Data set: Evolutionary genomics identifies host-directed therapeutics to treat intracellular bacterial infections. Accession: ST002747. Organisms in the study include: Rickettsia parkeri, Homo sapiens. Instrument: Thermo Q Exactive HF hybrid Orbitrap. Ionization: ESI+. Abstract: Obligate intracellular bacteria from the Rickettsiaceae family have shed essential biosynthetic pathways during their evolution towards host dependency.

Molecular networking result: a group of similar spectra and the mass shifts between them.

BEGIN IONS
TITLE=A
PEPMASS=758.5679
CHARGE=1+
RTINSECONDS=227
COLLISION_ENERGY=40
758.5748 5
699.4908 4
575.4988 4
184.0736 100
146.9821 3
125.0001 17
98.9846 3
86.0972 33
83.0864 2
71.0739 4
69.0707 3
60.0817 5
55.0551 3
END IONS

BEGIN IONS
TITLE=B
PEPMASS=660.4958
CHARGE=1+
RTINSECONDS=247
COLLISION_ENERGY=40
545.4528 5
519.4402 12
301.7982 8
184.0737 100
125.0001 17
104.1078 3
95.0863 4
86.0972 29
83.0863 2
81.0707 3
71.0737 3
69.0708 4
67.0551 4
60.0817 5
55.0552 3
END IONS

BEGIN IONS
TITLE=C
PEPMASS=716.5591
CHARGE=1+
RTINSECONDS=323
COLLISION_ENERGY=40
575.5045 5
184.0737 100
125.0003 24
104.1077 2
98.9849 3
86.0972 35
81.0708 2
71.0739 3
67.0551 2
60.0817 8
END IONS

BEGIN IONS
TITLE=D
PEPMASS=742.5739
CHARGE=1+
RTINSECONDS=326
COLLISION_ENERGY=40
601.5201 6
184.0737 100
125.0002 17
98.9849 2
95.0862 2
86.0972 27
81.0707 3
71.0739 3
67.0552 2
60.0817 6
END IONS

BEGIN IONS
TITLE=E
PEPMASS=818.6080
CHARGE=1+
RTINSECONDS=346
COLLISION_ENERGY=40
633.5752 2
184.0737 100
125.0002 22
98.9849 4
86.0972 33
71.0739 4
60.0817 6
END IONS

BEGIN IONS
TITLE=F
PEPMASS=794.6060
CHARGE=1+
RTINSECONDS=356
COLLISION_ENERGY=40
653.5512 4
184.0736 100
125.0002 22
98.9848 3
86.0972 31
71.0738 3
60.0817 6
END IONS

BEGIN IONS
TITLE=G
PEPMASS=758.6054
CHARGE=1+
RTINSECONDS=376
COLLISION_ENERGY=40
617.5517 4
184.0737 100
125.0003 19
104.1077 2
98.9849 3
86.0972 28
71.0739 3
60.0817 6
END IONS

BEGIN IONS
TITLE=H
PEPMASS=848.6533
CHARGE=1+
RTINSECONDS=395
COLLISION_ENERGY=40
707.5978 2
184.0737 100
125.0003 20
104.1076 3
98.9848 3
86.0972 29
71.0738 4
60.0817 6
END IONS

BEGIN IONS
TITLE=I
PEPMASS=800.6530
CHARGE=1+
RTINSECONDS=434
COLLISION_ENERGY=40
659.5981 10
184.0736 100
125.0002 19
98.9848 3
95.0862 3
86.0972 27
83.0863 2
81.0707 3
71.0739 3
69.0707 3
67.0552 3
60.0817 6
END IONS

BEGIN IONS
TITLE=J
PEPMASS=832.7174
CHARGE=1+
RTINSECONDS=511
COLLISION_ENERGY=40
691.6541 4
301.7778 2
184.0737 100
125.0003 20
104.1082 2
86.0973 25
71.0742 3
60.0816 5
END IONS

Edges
D to G: +16.0315, +CH4
C to D: +26.0148, +C2H2
D to J: +90.1435, +C6H18
D to I: +58.0791, +C4H10
B to D: +82.0781, +C6H10
G to F: +36.0005, +C3
G to E: +60.0026, +C5
G to H: +90.0479, +C7H6
C to A: +42.0088, +C2H2O

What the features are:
D: [M+H]+ of PC O-34:3, C42H80NO7P (rule-based lipid annotation).
G: Composition C43H85NO7P+; not identified further. Class: Glycerophospholipids.
C: Lipid: PC O-32:2 (C40H78NO7P, [M+H]+).
J: Fragment formulas: 184.0737 C5H15NO4P+, 125.0003 C2H6O4P+, 86.0973 C5H12N+, 60.0816 C3H10N+. Lipid: PC O-40:0 (C48H98NO7P, [M+H]+). Sum composition; the individual chains are not resolved.
I: [M+H]+ of PC O-38:2, C46H90NO7P (rule-based lipid annotation).
B: Lipid: PC O-28:2 (C36H70NO7P, [M+H]+).
F: Fragment formulas: 184.0736 C5H15NO4P+, 125.0002 C2H6O4P+, 86.0972 C5H12N+. Lipid: PC O-38:5 (C46H84NO7P, [M+H]+).
E: Ion C48H85NO7P+, likely [M+H]+ of C48H84NO7P; structure open. Class: Glycerophospholipids.
H: Level 3: PC O-42:6 | C50H90NO7P | [M+H]+.
A: Peaks explained: 184.0736 C5H15NO4P+, 125.0001 C2H6O4P+, 86.0972 C5H12N+, 60.0817 C3H10N+. Lipid PC 34:2 (C42H80NO8P, [M+H]+); chains and positions are not fixed.
